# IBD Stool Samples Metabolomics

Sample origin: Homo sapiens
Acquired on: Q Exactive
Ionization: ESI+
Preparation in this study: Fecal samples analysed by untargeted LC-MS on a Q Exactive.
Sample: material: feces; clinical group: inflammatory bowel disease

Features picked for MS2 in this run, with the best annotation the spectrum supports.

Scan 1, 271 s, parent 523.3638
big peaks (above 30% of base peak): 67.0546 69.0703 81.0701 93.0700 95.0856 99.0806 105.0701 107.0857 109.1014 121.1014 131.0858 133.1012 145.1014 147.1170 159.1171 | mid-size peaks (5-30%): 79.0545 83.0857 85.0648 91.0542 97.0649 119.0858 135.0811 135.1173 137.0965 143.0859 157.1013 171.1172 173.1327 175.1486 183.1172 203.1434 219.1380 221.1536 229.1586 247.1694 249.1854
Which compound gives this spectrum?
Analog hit: Gymnemagenin | CC1(C)CC2C3=CCC4C5(C)CCC(O)C(C)(CO)C5CCC4(C)C3(C)CC(O)C2(CO)C(O)C1O | [M+H]+ | delta +15.9949 | +O. Ion C30H51O7+, neutral C30H50O7. Treat the relationship as a lead only.
Peak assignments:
229.1586 = C16H21O+
221.1536 = C14H21O2+
219.1380 = C14H19O2+
203.1434 = C14H19O+
183.1172 = C14H15+
175.1486 = C13H19+
173.1327 = C13H17+
171.1172 = C13H15+
159.1171 = C12H15+
157.1013 = C12H13+
147.1170 = C11H15+
145.1014 = C11H13+
143.0859 = C11H11+
137.0965 = C9H13O+
135.1173 = C10H15+
135.0811 = C9H11O+
133.1012 = C10H13+
131.0858 = C10H11+
121.1014 = C9H13+
119.0858 = C9H11+
109.1014 = C8H13+
107.0857 = C8H11+
105.0701 = C8H9+
97.0649 = C6H9O+
95.0856 = C7H11+
93.0700 = C7H9+
91.0542 = C7H7+
85.0648 = C5H9O+
81.0701 = C6H9+
79.0545 = C6H7+
69.0703 = C5H9+
67.0546 = C5H7+

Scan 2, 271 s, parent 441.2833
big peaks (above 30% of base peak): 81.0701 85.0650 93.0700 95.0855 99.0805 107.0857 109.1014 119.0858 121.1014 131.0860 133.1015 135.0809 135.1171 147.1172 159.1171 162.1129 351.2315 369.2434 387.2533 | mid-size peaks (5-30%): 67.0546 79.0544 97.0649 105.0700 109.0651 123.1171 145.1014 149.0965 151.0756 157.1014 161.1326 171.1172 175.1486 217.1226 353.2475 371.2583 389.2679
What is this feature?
Best formula C24H40O7 as [M+H]+; not identified further.
Peak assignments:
387.2533 = C24H35O4+ loss of 3 H2O
369.2434 = C24H33O3+ loss of H8O4
351.2315 = C24H31O2+ loss of H10O5
217.1226 = C14H17O2+
175.1486 = C13H19+
171.1172 = C13H15+
161.1326 = C12H17+
159.1171 = C12H15+
157.1014 = C12H13+
151.0756 = C9H11O2+
149.0965 = C10H13O+
147.1172 = C11H15+
145.1014 = C11H13+
135.1171 = C10H15+
135.0809 = C9H11O+
133.1015 = C10H13+
131.0860 = C10H11+
123.1171 = C9H15+
121.1014 = C9H13+
119.0858 = C9H11+
109.1014 = C8H13+
109.0651 = C7H9O+
107.0857 = C8H11+
105.0700 = C8H9+
99.0805 = C6H11O+
97.0649 = C6H9O+
95.0855 = C7H11+
93.0700 = C7H9+
85.0650 = C5H9O+
81.0701 = C6H9+
79.0544 = C6H7+
67.0546 = C5H7+

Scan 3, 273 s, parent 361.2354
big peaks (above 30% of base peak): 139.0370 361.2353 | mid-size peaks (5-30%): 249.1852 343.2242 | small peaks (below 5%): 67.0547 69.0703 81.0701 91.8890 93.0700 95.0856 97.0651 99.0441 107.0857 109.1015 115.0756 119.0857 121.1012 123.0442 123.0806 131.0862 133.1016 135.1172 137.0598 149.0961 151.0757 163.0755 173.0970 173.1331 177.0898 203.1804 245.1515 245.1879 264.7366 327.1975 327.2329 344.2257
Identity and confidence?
Ion C20H34NaO4+, likely [M+Na]+ of C20H34O4; structure open. Estimated probability 0.95.
Peak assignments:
361.2353 = precursor
343.2242 = C20H32NaO3+ loss of H2O
249.1852 = C16H25O2+
245.1879 = C15H26NaO+
245.1515 = C14H22NaO2+
203.1804 = C15H23+
177.0898 = C9H14NaO2+
173.1331 = C13H17+
173.0970 = C12H13O+
163.0755 = C10H11O2+
151.0757 = C9H11O2+
149.0961 = C10H13O+
139.0370 = C5H8NaO3+
137.0598 = C8H9O2+
135.1172 = C10H15+
133.1016 = C10H13+
131.0862 = C10H11+
123.0806 = C8H11O+
123.0442 = C7H7O2+
121.1012 = C9H13+
119.0857 = C9H11+
115.0756 = C6H11O2+
109.1015 = C8H13+
107.0857 = C8H11+
99.0441 = C5H7O2+
97.0651 = C6H9O+
95.0856 = C7H11+
93.0700 = C7H9+
81.0701 = C6H9+
69.0703 = C5H9+
67.0547 = C5H7+

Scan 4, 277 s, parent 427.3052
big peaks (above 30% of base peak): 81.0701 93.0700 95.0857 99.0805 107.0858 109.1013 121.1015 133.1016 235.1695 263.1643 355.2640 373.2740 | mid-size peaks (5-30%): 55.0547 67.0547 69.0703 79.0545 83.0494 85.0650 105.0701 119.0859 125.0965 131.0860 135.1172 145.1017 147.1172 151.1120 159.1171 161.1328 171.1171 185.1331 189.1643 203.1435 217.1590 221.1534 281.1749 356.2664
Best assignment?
Best formula C24H42O6 as [M+H]+; not identified further.
Peak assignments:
373.2740 = C24H37O3+ loss of 3 H2O
355.2640 = C24H35O2+ loss of H8O4
281.1749 = C16H25O4+
235.1695 = C15H23O2+
221.1534 = C14H21O2+
217.1590 = C15H21O+
203.1435 = C14H19O+
189.1643 = C14H21+
185.1331 = C14H17+
171.1171 = C13H15+
161.1328 = C12H17+
159.1171 = C12H15+
151.1120 = C10H15O+
147.1172 = C11H15+
145.1017 = C11H13+
135.1172 = C10H15+
133.1016 = C10H13+
131.0860 = C10H11+
125.0965 = C8H13O+
121.1015 = C9H13+
119.0859 = C9H11+
109.1013 = C8H13+
107.0858 = C8H11+
105.0701 = C8H9+
99.0805 = C6H11O+
95.0857 = C7H11+
93.0700 = C7H9+
85.0650 = C5H9O+
83.0494 = C5H7O+
81.0701 = C6H9+
79.0545 = C6H7+
69.0703 = C5H9+
67.0547 = C5H7+
55.0547 = C4H7+

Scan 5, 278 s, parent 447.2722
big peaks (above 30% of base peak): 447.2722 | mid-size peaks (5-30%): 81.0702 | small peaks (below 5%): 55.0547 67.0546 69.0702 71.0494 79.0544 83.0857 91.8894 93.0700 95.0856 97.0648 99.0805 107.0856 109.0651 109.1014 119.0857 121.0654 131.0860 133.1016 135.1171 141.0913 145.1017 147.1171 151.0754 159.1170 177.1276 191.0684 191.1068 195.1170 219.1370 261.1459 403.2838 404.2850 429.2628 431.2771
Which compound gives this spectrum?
Ion C24H40NaO6+, likely [M+Na]+ of C24H40O6; structure open. Estimated probability 0.98.
Peak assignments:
447.2722 = precursor
429.2628 = C24H38NaO5+ loss of H2O
403.2838 = C23H40NaO4+ loss of CO2
261.1459 = C14H22NaO3+
219.1370 = C12H20NaO2+
195.1170 = C15H15+
191.1068 = C12H15O2+
191.0684 = C9H12NaO3+
177.1276 = C12H17O+
159.1170 = C12H15+
151.0754 = C9H11O2+
147.1171 = C11H15+
145.1017 = C11H13+
141.0913 = C8H13O2+
135.1171 = C10H15+
133.1016 = C10H13+
131.0860 = C10H11+
121.0654 = C8H9O+
119.0857 = C9H11+
109.1014 = C8H13+
109.0651 = C7H9O+
107.0856 = C8H11+
99.0805 = C6H11O+
97.0648 = C6H9O+
95.0856 = C7H11+
93.0700 = C7H9+
83.0857 = C6H11+
81.0702 = C6H9+
79.0544 = C6H7+
71.0494 = C4H7O+
69.0702 = C5H9+
67.0546 = C5H7+
55.0547 = C4H7+
Ranked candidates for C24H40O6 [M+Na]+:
AKML B, CC1CCCC=CCCCCCCCCC(O)C(O)C2OC2C(O)CC=CC(=O)O1 6%
CCC1C(CCCCCCC2(C)CC(C)(CC(=O)O)OO2)C2C(O)C(O)C=C(C)C12 4%
none of these 90%
